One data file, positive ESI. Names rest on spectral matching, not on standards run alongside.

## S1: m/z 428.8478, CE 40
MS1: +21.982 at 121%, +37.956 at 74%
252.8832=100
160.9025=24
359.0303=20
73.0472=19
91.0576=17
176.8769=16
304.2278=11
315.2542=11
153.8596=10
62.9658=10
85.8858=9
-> Unassigned. Retention 16.8 min.

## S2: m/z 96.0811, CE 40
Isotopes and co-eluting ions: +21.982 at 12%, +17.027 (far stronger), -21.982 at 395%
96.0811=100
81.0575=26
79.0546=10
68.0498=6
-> Likely formula C6H9N ([M+H]+, ion C6H10N+). Retention 16.9 min.
Peaks:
68.0498 C4H6N+ (C2H4 lost)
79.0546 C6H7+ (NH3 lost)
96.0811 precursor
Structure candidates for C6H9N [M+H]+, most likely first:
2,5-Dimethyl-1H-pyrrole, Cc1ccc(C)[nH]1 0.29
2,4-dimethyl-1H-pyrrole, Cc1c[nH]c(C)c1 0.06
2,3-dimethyl-1H-pyrrole, Cc1cc[nH]c1C 0.05
3,4-dimethyl-1H-pyrrole, Cc1c[nH]cc1C 0.03
something else 0.57

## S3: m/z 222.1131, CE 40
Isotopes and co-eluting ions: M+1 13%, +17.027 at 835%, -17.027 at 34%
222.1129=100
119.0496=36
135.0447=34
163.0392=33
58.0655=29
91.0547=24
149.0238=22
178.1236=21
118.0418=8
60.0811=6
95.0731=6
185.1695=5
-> Likely formula C12H16NO3 ([M]+, ion C12H16NO3+). Retention 16.8 min.
Peaks:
58.0655 C3H8N+
60.0811 C3H10N+
91.0547 C7H7+
118.0418 C8H6O+•
119.0496 C8H7O+
135.0447 C8H7O2+ (C4H9NO lost)
149.0238 C8H5O3+ (C4H11N lost)
163.0392 C9H7O3+ (C3H9N lost)
178.1236 C11H16NO+ (CO2 lost)
222.1129 precursor
Structure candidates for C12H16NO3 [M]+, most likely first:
C[N+](C)(C)CC(=O)c1ccc(C(=O)O)cc1 (in silico) 0.20
something else 0.80

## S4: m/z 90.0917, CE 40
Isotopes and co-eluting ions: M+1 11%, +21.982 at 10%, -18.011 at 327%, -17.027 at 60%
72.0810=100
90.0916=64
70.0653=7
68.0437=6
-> Ion formula C4H12NO+; adduct and structure open. May be an in-source fragment. Retention 16.8 min.
Peaks:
72.0810 C4H10N+ (H2O lost)
90.0916 precursor

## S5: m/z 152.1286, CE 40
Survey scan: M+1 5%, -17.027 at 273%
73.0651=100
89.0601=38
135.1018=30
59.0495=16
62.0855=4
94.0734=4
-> Likely formula C6H14O3 ([M+NH4]+, ion C6H18NO3+). Retention 16.8 min.
Peaks:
59.0495 C3H7O+ (C3H11NO2 lost)
73.0651 C4H9O+ (C2H9NO2 lost)
89.0601 C4H9O2+ (C2H9NO lost)
135.1018 C6H15O3+ (NH3 lost)
Structure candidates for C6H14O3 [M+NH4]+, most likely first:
2-(2-Ethoxyethoxy)ethanol, CCOCCOCCO 0.60
something else 0.40

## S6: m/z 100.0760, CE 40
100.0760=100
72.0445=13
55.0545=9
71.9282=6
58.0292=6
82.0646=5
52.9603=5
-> Ion formula C5H10NO+; adduct and structure open. Retention 16.9 min.
Peaks:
55.0545 C4H7+ (CH3NO lost)
58.0292 C2H4NO+ (C3H6 lost)
72.0445 C3H6NO+ (C2H4 lost)
82.0646 C5H8N+ (H2O lost)
100.0760 precursor

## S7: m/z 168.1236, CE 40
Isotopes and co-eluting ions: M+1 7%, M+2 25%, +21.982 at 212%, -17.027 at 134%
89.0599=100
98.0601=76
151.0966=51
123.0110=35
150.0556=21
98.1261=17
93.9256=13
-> Ion formula C6H18NO4+; adduct and structure open. Likely class: Organooxygen compounds. Retention 16.8 min.
Peaks:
89.0599 C4H9O2+ (C2H9NO2 lost)
151.0966 C6H15O4+ (NH3 lost)

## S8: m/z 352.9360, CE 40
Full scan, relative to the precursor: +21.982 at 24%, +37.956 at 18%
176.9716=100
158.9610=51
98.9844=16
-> No confident match or formula. Retention 16.8 min.

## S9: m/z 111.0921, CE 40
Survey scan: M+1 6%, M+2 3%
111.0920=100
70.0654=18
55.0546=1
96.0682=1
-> Ion formula C6H11N2+; adduct and structure open. Retention 16.8 min.
Peaks:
55.0546 C4H7+ (C2H4N2 lost)
70.0654 C4H8N+ (C2H3N lost)
111.0920 precursor

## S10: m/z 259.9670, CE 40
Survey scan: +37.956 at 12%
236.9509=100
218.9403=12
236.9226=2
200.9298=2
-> Unassigned. Retention 16.8 min.

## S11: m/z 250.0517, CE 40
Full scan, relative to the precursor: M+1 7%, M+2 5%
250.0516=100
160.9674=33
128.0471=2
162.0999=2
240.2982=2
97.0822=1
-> Ion formula C7H17KNO4S+; adduct and structure open. Another ion of the same compound would help confirm this. Retention 16.8 min.
Peaks:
128.0471 C4H11KNO+
160.9674 C3H6KO3S+ (C4H11NO lost)
250.0516 precursor

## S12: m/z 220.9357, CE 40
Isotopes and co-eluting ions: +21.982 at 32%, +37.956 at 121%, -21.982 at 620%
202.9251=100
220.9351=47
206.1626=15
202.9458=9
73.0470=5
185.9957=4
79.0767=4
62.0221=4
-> Not annotated. Retention 16.8 min.

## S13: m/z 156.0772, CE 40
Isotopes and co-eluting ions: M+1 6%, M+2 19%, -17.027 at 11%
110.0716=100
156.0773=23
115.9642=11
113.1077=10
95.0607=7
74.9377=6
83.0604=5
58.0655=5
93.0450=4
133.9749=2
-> C6H9N3O2, [M+H]+: histidine or an isomer (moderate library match). NC(Cc1cnc[nH]1)C(=O)O. Retention 16.8 min.
Peaks:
83.0604 C4H7N2+ (C2H3NO2 lost)
93.0450 C5H5N2+ (CH5NO2 lost)
95.0607 C5H7N2+ (CH3NO2 lost)
110.0716 C5H8N3+ (CH2O2 lost)
156.0773 precursor

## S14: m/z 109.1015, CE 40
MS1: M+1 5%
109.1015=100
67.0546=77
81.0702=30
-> Ion formula C8H13+; adduct and structure open. Retention 16.8 min.
Peaks:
67.0546 C5H7+ (C3H6 lost)
81.0702 C6H9+ (C2H4 lost)
109.1015 precursor

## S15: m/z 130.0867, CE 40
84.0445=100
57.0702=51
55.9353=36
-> Ion formula C6H12NO2+; adduct and structure open. Retention 16.9 min.
Peaks:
57.0702 C4H9+ (C2H3NO2 lost)
84.0445 C4H6NO+ (C2H6O lost)

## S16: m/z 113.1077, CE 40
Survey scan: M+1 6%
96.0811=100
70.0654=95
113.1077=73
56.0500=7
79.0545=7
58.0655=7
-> Ion formula C6H13N2+; adduct and structure open. Retention 16.8 min.
Peaks:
56.0500 C3H6N+ (C3H7N lost)
58.0655 C3H8N+ (C3H5N lost)
70.0654 C4H8N+ (C2H5N lost)
96.0811 C6H10N+ (NH3 lost)
113.1077 precursor

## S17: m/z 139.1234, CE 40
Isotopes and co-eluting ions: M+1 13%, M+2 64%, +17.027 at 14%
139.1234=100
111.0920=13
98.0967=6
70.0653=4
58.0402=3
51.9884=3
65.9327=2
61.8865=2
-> Ion formula C8H15N2+; adduct and structure open. Retention 16.9 min.
Peaks:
70.0653 C4H8N+ (C4H7N lost)
98.0967 C6H12N+ (C2H3N lost)
111.0920 C6H11N2+ (C2H4 lost)
139.1234 precursor

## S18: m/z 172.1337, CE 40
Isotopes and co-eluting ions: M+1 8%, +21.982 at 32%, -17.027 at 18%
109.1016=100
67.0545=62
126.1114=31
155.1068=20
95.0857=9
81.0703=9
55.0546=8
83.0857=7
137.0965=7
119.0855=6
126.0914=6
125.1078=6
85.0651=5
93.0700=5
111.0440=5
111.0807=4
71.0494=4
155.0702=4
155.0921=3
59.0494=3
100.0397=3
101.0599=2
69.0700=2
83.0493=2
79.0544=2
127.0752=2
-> Ion formula C9H18NO2+; adduct and structure open. Retention 16.8 min.
Peaks:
55.0546 C4H7+
67.0545 C5H7+
81.0703 C6H9+ (C3H9NO2 lost)
83.0857 C6H11+ (C3H7NO2 lost)
85.0651 C5H9O+ (C4H9NO lost)
93.0700 C7H9+ (C2H9NO2 lost)
95.0857 C7H11+ (C2H7NO2 lost)
109.1016 C8H13+ (CH5NO2 lost)
111.0807 C7H11O+ (C2H7NO lost)
119.0855 C9H11+ (2 H2O + NH3 lost)
137.0965 C9H13O+ (H2O + NH3 lost)
155.1068 C9H15O2+ (NH3 lost)

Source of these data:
Mass spectrometer: Thermo Q Exactive HF-X Orbitrap
Study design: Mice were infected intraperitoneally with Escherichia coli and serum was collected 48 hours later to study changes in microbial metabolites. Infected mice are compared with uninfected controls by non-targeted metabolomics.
Run type: pooled QC
Method: positive ion data-dependent MS/MS
Sample: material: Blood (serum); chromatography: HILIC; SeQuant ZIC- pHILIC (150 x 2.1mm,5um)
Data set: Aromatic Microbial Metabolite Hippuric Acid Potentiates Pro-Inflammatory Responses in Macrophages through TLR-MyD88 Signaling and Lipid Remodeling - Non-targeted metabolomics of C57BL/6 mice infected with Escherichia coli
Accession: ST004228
